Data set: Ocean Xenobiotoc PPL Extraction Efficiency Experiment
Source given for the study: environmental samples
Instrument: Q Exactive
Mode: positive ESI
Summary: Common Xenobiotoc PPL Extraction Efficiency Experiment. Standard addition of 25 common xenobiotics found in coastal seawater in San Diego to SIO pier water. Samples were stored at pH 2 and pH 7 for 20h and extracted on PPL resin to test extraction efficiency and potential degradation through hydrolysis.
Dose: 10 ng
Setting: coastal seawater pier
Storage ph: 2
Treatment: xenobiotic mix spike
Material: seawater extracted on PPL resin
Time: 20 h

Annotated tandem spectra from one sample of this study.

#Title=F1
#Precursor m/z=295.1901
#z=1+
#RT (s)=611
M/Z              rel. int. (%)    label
221.1171         100              C13H17O3+ loss of C4H10O
277.1801         96               C17H25O3+ loss of H2O
249.1851         85               C16H25O2+ loss of CH2O2
277.2161         77
295.1903         71               C17H27O4+ precursor
95.0859          70               C7H11+
133.1012         70
239.1283         65               C13H19O4+ loss of C4H8
81.0704          56               C6H9+
119.0857         54               C9H11+
121.1013         53
147.1168         48               C11H15+
175.1117         47               C12H15O+
149.0961         47               C10H13O+
END
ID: Composition C17H27O4+; not identified further.

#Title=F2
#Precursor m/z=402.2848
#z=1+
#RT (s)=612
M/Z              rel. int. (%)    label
303.1953         100              C19H27O3+ loss of C2H13NO3
275.2004         85               C18H27O2+
317.2112         79               C20H29O3+ loss of CH11NO3
95.0860          72               C7H11+
335.2213         69
321.2783         67
349.2736         58
81.0705          56               C6H9+
121.1014         50
331.2630         49
321.2060         49               C19H29O4+ loss of C2H11NO2
109.1015         48               C8H13+
307.2272         40               C19H31O3+ loss of C2H9NO3
135.1168         38               C10H15+
END
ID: C21H40NO6+; most likely C21H36O6 as [M+NH4]+. No structure assigned.

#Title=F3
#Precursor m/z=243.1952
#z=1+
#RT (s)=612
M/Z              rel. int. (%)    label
229.1796         100              C13H25O3+ loss of CH2
95.0859          85               C7H11+
109.1014         69               C8H13+
83.0860          43               C6H11+
81.0704          40               C6H9+
165.1636         34               C12H21+ loss of C2H6O3
175.1480         31               C13H19+ loss of CH8O3
135.1167         16
123.1169         14               C9H15+
211.1690         13               C13H23O2+ loss of CH4O
97.1015          12               C7H13+
93.0703          10               C7H9+
111.0806         8                C7H11O+
133.1011         8
END
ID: C14H27O3+; most likely C14H26O3 as [M+H]+. No structure assigned.
Structure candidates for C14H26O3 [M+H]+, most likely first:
- methyl 11-oxotridecanoate, CCC(=O)CCCCCCCCCC(=O)OC 14%
- not listed 86%

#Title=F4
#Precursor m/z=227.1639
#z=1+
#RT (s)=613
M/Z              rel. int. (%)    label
195.1379         100              C12H19O2+ loss of CH4O
139.0753         29               C8H11O2+ loss of C5H12O
95.0860          14               C7H11+
127.0755         14               C7H11O2+
109.1015         10               C8H13+
81.0705          10               C6H9+
111.0807         10               C7H11O+
135.1169         9                C10H15+ loss of C3H8O3
121.1013         8
93.0703          8                C7H9+
107.0858         8                C8H11+
83.0861          8                C6H11+
97.1016          7                C7H13+
149.1325         6                C11H17+ loss of C2H6O3
END
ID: C13H23O3+; most likely C13H22O3 as [M+H]+. No structure assigned.
Structure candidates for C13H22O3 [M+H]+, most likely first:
- Methyl dihydrojasmonate, CCCCCC1C(=O)CCC1CC(=O)OC 39%
- methyl 2-hexyl-3-oxocyclopentane-1-carboxylate, CCCCCCC1C(=O)CCC1C(=O)OC 5%
- not listed 56%

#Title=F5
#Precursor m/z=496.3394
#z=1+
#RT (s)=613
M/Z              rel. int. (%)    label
184.0733         100              C5H15NO4P+
104.1074         79               C5H14NO+
496.3402         18               C24H51NO7P+ precursor
86.0970          18               C5H12N+
478.3292         8                C24H49NO6P+ loss of H2O
125.0000         8                C2H6O4P+
313.2733         2
END
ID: Lipid: LPC 16:0 (C24H50NO7P, [M+H]+).

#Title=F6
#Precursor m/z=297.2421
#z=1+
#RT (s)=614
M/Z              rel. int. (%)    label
109.1015         100              C8H13+
279.2316         95               C18H31O2+ loss of H2O
95.0860          78               C7H11+
81.0705          57               C6H9+
247.1692         53
283.1902         49
121.1014         48
219.1743         45               C15H23O+ loss of C3H10O2
149.1325         41               C11H17+
123.1170         40               C9H15+
107.0859         40               C8H11+
137.0961         40               C9H13O+
135.1169         37               C10H15+
139.0754         35               C8H11O2+
END
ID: Composition C18H33O3+; not identified further.

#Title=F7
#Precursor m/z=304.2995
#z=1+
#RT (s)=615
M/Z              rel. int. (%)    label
304.2997         100              C21H38N+ precursor
91.0547          55               C7H7+
212.2372         29               C14H30N+ loss of C7H8
END
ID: Composition C21H38N+; not identified further.

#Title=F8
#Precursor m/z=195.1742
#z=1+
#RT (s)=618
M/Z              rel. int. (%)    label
195.1744         100              C13H23O+ precursor
125.0963         36               C8H13O+ loss of C5H10
109.1015         11               C8H13+ loss of C5H10O
111.0808         10               C7H11O+ loss of C6H12
107.0859         9                C8H11+ loss of C5H12O
95.0860          9                C7H11+
121.1014         7
93.0704          6                C7H9+
81.0705          6                C6H9+
149.1326         5                C11H17+ loss of C2H6O
97.0653          5                C6H9O+ loss of C7H14
135.1169         5                C10H15+ loss of C3H8O
139.1118         4                C9H15O+ loss of C4H8
167.1430         4                C11H19O+ loss of C2H4
END
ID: Composition C13H23O+; not identified further.

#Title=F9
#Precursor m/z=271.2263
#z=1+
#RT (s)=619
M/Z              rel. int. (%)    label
95.0860          100              C7H11+
81.0705          91               C6H9+
271.2285         72               C16H31O3+ precursor
109.1015         70               C8H13+
83.0861          67               C6H11+
97.1016          66               C7H13+
99.0809          65               C6H11O+
217.1951         55               C16H25+ loss of 3 H2O
121.1014         52
123.1170         48               C9H15+
133.1013         42
161.1325         38
147.1169         34               C11H15+
135.1169         34               C10H15+
END
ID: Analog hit: 12-Hydroxy lauric acid | O=C(O)CCCCCCCCCCCO | [M+H]+ | delta +54.0470 | +C4H6. So [M+H]+ of C16H30O3. The link is tentative.

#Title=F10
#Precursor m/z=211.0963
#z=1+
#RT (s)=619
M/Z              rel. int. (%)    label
211.0965         100              C11H15O4+ precursor
151.0754         70               C9H11O2+ loss of C2H4O2
101.0238         68               C4H5O3+
95.0860          50               C7H11+
111.0808         40               C7H11O+
123.0806         39               C8H11O+ loss of C3H4O3
143.0339         37               C6H7O4+ loss of C5H8
109.0652         26               C7H9O+
183.1016         25               C10H15O3+ loss of CO
141.0546         12               C7H9O3+ loss of C4H6O
137.0598         10               C8H9O2+ loss of C3H6O2
81.0704          10               C6H9+
93.0703          6                C7H9+
105.0703         5                C8H9+
END
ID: Composition C11H15O4+; not identified further.

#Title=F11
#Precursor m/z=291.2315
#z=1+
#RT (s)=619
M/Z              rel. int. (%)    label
89.0602          100
291.2310         60               C19H31O2+ precursor
263.2367         33               C18H31O+ loss of CO
151.0965         26
85.1017          25               C6H13+
133.0860         18
95.0860          18               C7H11+
81.0704          15               C6H9+
107.0859         13               C8H11+
250.1517         13
109.1015         13               C8H13+
93.0703          12               C7H9+
121.1013         12
245.2261         10               C18H29+ loss of CH2O2
END
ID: Composition C19H31O2+; not identified further.

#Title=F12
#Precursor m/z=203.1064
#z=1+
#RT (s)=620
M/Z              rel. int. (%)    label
161.0959         100              C11H13O+ loss of C2H2O
203.1065         48               C13H15O2+ precursor
175.1116         19               C12H15O+ loss of CO
133.1012         4
105.0702         4                C8H9+ loss of C5H6O2
147.0803         2
END
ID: Composition C13H15O2+; not identified further.

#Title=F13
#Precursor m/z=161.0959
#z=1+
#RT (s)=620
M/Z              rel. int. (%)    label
161.0960         100              C11H13O+ precursor
105.0702         27               C8H9+ loss of C3H4O
133.1012         24
146.0725         9                C10H10O+•
91.0547          6                C7H7+ loss of C4H6O
131.0856         4                C10H11+ loss of CH2O
121.0650         3                C8H9O+ loss of C3H4
133.0649         3                C9H9O+ loss of C2H4
93.0703          2                C7H9+ loss of C4H4O
128.0622         2
117.0700         1                C9H9+ loss of C2H4O
79.0548          1                C6H7+ loss of C5H6O
118.0779         1
143.0856         1                C11H11+ loss of H2O
END
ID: Composition C11H13O+; not identified further.

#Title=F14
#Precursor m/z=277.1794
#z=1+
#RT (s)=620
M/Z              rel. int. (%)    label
161.0959         100              C11H13O+
203.1065         63               C13H15O2+ loss of C4H10O
221.1170         55               C13H17O3+ loss of C4H8
165.0545         28               C9H9O3+
175.1116         25               C12H15O+
179.1065         18               C11H15O2+ loss of C6H10O
219.1377         9                C14H19O2+ loss of C3H6O
163.0752         8                C10H11O2+
161.0602         4                C10H9O2+
137.0596         4
135.0804         3
277.1795         3                C17H25O3+ precursor
121.0649         2
END
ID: Composition C17H25O3+; not identified further.

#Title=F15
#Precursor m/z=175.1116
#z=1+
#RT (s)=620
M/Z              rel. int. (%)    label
175.1118         100              C12H15O+ precursor
160.0883         19               C11H12O+•
147.0805         14               C10H11O+ loss of C2H4
142.0778         9                C11H10+•
121.0650         8                C8H9O+ loss of C4H6
105.0703         8                C8H9+ loss of C4H6O
119.0858         8                C9H11+ loss of C3H4O
147.1169         7                C11H15+ loss of CO
133.0649         6                C9H9O+ loss of C3H6
146.0726         5                C10H10O+•
157.1012         5                C12H13+ loss of H2O
145.0647         4                C10H9O+ loss of C2H6
135.0805         2                C9H11O+ loss of C3H4
141.0699         2                C11H9+ loss of CH6O
END
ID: Composition C12H15O+; not identified further.

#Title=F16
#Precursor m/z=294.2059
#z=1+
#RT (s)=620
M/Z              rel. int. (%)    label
221.1170         100              C13H17O3+ loss of C4H11N
203.1065         42
161.0960         41               C11H13O+
165.0545         21               C9H9O3+
179.1065         11               C11H15O2+
175.1116         10               C12H15O+
277.1795         2
END
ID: Composition C17H28NO3+; not identified further. Class: Benzene and substituted derivatives.

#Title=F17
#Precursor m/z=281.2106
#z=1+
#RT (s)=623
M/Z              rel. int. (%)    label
281.2106         100              C17H29O3+ precursor
133.1012         83
249.1845         68               C16H25O2+ loss of CH4O
95.0859          64               C7H11+
263.2003         59               C17H27O2+ loss of H2O
81.0704          55               C6H9+
235.1690         49               C15H23O2+ loss of C2H6O
109.1014         47               C8H13+
119.0857         39               C9H11+
121.1013         39
197.1171         39               C11H17O3+ loss of C6H12
107.0858         36               C8H11+
135.1168         34               C10H15+
93.0703          33               C7H9+
END
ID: Composition C17H29O3+; not identified further.

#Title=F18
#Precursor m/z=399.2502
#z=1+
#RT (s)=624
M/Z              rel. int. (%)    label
199.0728         100              C6H16O5P+
299.1615         36               C12H28O6P+ (piece *OP(=O)(OCCOCCCC)OCCOCCCC)
101.0964         25               C6H13O+ (piece *CCOCCCC)
83.0861          24               C6H11+
98.9846          19               H4O4P+
143.0103         18               C2H8O5P+
124.9999         6                C2H6O4P+
399.2517         5                C18H40O7P+ precursor
243.0990         3                C8H20O6P+
363.2890         2
225.0885         2                C8H18O5P+
END
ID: [M+H]+, C18H39O7P, CCCCOCCOP(=O)(OCCOCCCC)OCCOCCCC, Tri(butoxyethyl)phosphate [level 2]

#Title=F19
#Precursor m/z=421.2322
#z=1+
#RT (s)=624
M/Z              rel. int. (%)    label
421.2319         100              C18H39NaO7P+ precursor
146.9817         40               C2H5NaO4P+
321.1434         35
221.0548         14               C6H15NaO5P+
203.0442         7                C6H13NaO4P+
141.0885         2                C6H14NaO2+
95.0860          1
120.9662         1
END
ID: C18H39NaO7P+; most likely C18H39O7P as [M+Na]+. No structure assigned. Class: Organic phosphoric acids and derivatives.
Structure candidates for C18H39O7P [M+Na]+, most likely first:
- Tri(butoxyethyl)phosphate, CCCCOCCOP(=O)(OCCOCCCC)OCCOCCCC 17%
- not listed 83%

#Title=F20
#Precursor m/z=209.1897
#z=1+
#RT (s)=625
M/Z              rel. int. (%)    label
209.1898         100              C14H25O+ precursor
167.1429         32               C11H19O+ loss of C3H6
153.1273         25               C10H17O+ loss of C4H8
111.0807         21               C7H11O+ loss of C7H14
125.0962         17               C8H13O+ loss of C6H12
95.0859          14               C7H11+
83.0497          12               C5H7O+
135.1168         10               C10H15+ loss of C4H10O
109.1014         8                C8H13+
97.0652          7                C6H9O+
123.0805         6                C8H11O+ loss of C6H14
107.0858         6                C8H11+
83.0861          5                C6H11+
139.1117         5                C9H15O+ loss of C5H10
END
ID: Composition C14H25O+; not identified further.
